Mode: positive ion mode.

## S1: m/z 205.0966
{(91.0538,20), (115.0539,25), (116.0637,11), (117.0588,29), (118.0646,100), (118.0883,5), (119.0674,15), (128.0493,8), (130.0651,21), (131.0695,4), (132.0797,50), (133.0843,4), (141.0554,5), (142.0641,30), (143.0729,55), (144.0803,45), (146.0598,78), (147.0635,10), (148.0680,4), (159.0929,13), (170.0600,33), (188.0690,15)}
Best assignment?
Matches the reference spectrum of Tryptophan. Formula C11H12N2O2, ion [M+H]+, structure NC(Cc1c[nH]c2ccccc12)C(=O)O. (Organoheterocyclic compounds > Indoles and derivatives). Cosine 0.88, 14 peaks. RT = 0.9 min.
Fragment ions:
188.0690: C11H10NO2+ loss of NH3
170.0600: C11H8NO+ loss of H2O + NH3
159.0929: C10H11N2+ tryptophan immonium
146.0598: C9H8NO+ loss of C2H5NO
144.0803: C10H10N+ loss of CH3NO2
142.0641: C10H8N+ loss of CH5NO2
132.0797: C9H10N+ (*Cc1c[nH]c2ccccc12)
130.0651: C9H8N+ indolylmethyl (quinolinium)
118.0646: C8H8N+ (*c1c[nH]c2ccccc12)
115.0539: C9H7+ loss of C2H6N2O2
91.0538: C7H7+

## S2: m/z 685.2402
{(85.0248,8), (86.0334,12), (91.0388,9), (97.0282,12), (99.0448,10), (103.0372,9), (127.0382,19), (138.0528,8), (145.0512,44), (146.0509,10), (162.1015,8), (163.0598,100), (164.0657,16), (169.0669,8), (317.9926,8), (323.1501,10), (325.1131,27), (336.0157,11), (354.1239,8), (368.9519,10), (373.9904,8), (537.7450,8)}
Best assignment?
Ion formula C24H45O22+; adduct and structure open. RT = 1.1 min.
Fragment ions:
325.1131: C12H21O10+
323.1501: C17H23O6+
163.0598: C6H11O5+
145.0512: C6H9O4+
127.0382: C6H7O3+
103.0372: C4H7O3+
99.0448: C5H7O2+
97.0282: C5H5O2+
91.0388: C3H7O3+

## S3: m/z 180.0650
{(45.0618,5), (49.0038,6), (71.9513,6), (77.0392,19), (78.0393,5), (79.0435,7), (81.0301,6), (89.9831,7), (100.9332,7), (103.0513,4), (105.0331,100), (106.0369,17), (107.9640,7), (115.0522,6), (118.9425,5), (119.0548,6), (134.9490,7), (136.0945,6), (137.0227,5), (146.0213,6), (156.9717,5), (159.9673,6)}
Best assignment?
Ion formula C9H10NO3+; adduct and structure open. RT = 1.5 min.
Fragment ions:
137.0227: C7H5O3+ loss of C2H5N
105.0331: C7H5O+ loss of C2H5NO2
77.0392: C6H5+

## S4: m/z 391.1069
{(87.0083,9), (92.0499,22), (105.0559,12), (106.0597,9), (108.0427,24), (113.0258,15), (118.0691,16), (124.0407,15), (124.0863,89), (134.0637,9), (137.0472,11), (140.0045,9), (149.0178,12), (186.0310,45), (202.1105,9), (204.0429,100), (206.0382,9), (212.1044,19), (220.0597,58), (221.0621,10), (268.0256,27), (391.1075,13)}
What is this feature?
Ion C17H19N4O5S+, likely [M+H]+ of C17H18N4O5S; structure open. Likely class: Benzene and substituted derivatives. RT = 3.3 min.
Fragment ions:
391.1075: precursor
220.0597: C11H10NO4+
206.0382: C9H8N3OS+
134.0637: C5H12NOS+
124.0863: C6H10N3+
118.0691: C5H12NS+
105.0559: C4H9O3+
92.0499: C6H6N+
87.0083: C3H3O3+

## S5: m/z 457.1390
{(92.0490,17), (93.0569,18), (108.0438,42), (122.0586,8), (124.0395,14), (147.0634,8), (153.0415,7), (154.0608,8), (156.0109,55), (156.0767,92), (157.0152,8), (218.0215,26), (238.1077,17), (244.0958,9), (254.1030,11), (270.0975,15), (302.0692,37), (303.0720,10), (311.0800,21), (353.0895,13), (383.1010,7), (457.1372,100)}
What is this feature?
Ion C18H25N4O8S+, likely [M+H]+ of C18H24N4O8S; structure open. Likely class: Benzene and substituted derivatives. RT = 3.6 min.
Candidates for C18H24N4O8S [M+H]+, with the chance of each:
COc1cc(NS(=O)(=O)c2ccc(NC3OC(C)C(O)C(O)C3O)cc2)nc(OC)n1 (in silico) 0.22
none of these 0.78
Fragment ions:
457.1372: precursor
383.1010: C15H19N4O6S+ loss of C3H6O2
311.0800: C12H15N4O4S+
302.0692: C12H16NO6S+
238.1077: C12H16NO4+
156.0767: C6H10N3O2+
156.0109: C6H6NO2S+
154.0608: C6H8N3O2+
153.0415: C5H5N4O2+
124.0395: C6H6NO2+
108.0438: C6H6NO+
92.0490: C6H6N+

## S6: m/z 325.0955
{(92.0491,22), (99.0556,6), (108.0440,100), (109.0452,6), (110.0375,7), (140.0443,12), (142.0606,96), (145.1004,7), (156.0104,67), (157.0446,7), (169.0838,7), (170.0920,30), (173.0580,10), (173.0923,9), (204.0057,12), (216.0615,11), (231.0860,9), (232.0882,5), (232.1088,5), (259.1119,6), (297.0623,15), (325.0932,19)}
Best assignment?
Ion C13H17N4O4S+, likely [M+H]+ of C13H16N4O4S; structure open. Likely class: Benzene and substituted derivatives. RT = 4.4 min.
Candidates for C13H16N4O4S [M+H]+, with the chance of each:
CCOc1nc(NS(=O)(=O)c2ccc(N)cc2)cc(OC)n1 (in silico) 0.09
CCOc1cc(NS(=O)(=O)c2ccc(N)cc2)nc(OC)n1 (in silico) 0.05
CCOc1cc(OC)nc(NS(=O)(=O)c2ccc(N)cc2)n1 (in silico) 0.03
none of these 0.83
Fragment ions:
325.0932: precursor
297.0623: C11H13N4O4S+ loss of C2H4
232.1088: C12H14N3O2+ loss of CH3NO2S
232.0882: C12H14N3S+ loss of CH3NO4
231.0860: C11H11N4O2+ loss of C2H6O2S
173.0923: C7H13N2O3+
170.0920: C7H12N3O2+
157.0446: C6H9N2OS+
156.0104: C6H6NO2S+
145.1004: C11H13+
142.0606: C5H8N3O2+
140.0443: C5H6N3O2+
108.0440: C6H6NO+
99.0556: C4H7N2O+
92.0491: C6H6N+

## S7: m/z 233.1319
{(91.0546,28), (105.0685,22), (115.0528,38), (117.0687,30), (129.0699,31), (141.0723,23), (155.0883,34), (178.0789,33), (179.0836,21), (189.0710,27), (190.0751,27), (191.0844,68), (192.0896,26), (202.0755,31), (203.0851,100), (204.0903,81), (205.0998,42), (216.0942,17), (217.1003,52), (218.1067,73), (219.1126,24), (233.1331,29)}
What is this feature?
Ion formula C18H17+; adduct and structure open. Likely class: Dibenzocycloheptenes. RT = 4.6 min.
Fragment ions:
233.1331: precursor
217.1003: C17H13+ loss of CH4
205.0998: C16H13+ loss of C2H4
203.0851: C16H11+ loss of C2H6
191.0844: C15H11+ loss of C3H6
189.0710: C15H9+ loss of C3H8
179.0836: C14H11+ loss of C4H6
129.0699: C10H9+
117.0687: C9H9+
115.0528: C9H7+
105.0685: C8H9+
91.0546: C7H7+

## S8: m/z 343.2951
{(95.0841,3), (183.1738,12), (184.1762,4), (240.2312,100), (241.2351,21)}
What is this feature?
Ion formula C19H39N2O3+; adduct and structure open. RT = 5.2 min.
Fragment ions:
240.2312: C15H30NO+
183.1738: C12H23O+

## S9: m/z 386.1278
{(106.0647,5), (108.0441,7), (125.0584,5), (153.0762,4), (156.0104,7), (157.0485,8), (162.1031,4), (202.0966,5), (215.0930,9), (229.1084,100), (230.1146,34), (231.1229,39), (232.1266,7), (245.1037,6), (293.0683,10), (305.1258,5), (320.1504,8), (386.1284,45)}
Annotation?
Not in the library, but it fragments like Sulfapyrazole (Cc1cc(NS(=O)(=O)c2ccc(N)cc2)n(-c2ccccc2)n1) offset by +57.0215 = +C2H3NO. Likely C18H19N5O3S, observed as [M+H]+. Treat the relationship as a lead only. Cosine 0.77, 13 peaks. RT = 5.4 min.
Fragment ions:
386.1284: precursor
231.1229: C12H15N4O+
229.1084: C12H13N4O+
215.0930: C11H11N4O+
202.0966: C11H12N3O+
156.0104: C6H6NO2S+
108.0441: C6H6NO+
106.0647: C7H8N+

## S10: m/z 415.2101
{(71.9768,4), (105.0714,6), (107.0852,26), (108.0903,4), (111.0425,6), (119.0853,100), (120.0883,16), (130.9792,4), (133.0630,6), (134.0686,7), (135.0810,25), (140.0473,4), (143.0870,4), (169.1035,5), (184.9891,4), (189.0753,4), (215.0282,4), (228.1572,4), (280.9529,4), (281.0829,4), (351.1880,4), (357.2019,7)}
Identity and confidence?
C22H32O6, [M+Na]+: CC(=O)OCC(=CC(=O)O)CCC1C(C=O)=CC(O)C2C(C)(C)CCCC12C or an isomer (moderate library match). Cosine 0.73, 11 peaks. RT = 5.8 min.
Fragment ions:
135.0810: C9H11O+
119.0853: C9H11+
107.0852: C8H11+
105.0714: C8H9+

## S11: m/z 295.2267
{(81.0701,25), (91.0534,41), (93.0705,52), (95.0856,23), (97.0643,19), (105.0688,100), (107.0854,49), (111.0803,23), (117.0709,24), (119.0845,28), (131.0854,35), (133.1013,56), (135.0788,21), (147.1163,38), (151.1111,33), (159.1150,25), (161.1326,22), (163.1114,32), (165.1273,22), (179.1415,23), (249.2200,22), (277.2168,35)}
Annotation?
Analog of 6-Oxocativic acid (CC1=CC(=O)C2C(C)(C)CCCC2(C)C1CCC(C)CC(=O)O); mass difference -26.0157, -C2H2. So [M+H]+ of C18H30O3. The formula is firmer than the structure. RT = 5.9 min.
Fragment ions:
277.2168: C18H29O2+ loss of H2O
249.2200: C17H29O+ loss of CH2O2
179.1415: C12H19O+
165.1273: C11H17O+
163.1114: C11H15O+
161.1326: C12H17+
159.1150: C12H15+
151.1111: C10H15O+
147.1163: C11H15+
135.0788: C9H11O+
133.1013: C10H13+
131.0854: C10H11+
119.0845: C9H11+
117.0709: C9H9+
111.0803: C7H11O+
107.0854: C8H11+
105.0688: C8H9+
97.0643: C6H9O+
95.0856: C7H11+
93.0705: C7H9+
91.0534: C7H7+
81.0701: C6H9+

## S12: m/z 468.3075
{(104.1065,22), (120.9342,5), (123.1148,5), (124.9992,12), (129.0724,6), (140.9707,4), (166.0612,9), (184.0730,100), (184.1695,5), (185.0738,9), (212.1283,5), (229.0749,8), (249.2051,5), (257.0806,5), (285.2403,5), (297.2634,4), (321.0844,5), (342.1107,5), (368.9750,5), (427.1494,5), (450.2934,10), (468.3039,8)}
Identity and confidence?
LPC 14:0, C22H46NO7P, [M+H]+; lysophosphatidylcholine by its class-specific fragments. RT = 6.0 min.
Fragment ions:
468.3039: precursor
450.2934: C22H45NO6P+ loss of H2O
285.2403: C17H33O3+
249.2051: C13H29O4+
212.1283: C11H18NO3+
184.1695: C11H22NO+
184.0730: C5H15NO4P+
166.0612: C5H13NO3P+
124.9992: C2H6O4P+
104.1065: C5H14NO+

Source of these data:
Organism: Homo sapiens
Instrument: maXis
Extract: 50% methanol
Method: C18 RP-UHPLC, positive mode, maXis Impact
Material: breast milk
Project: Breast Milk metabolomics - Solvent Screen - take 2
Keywords: human samples, breast milk
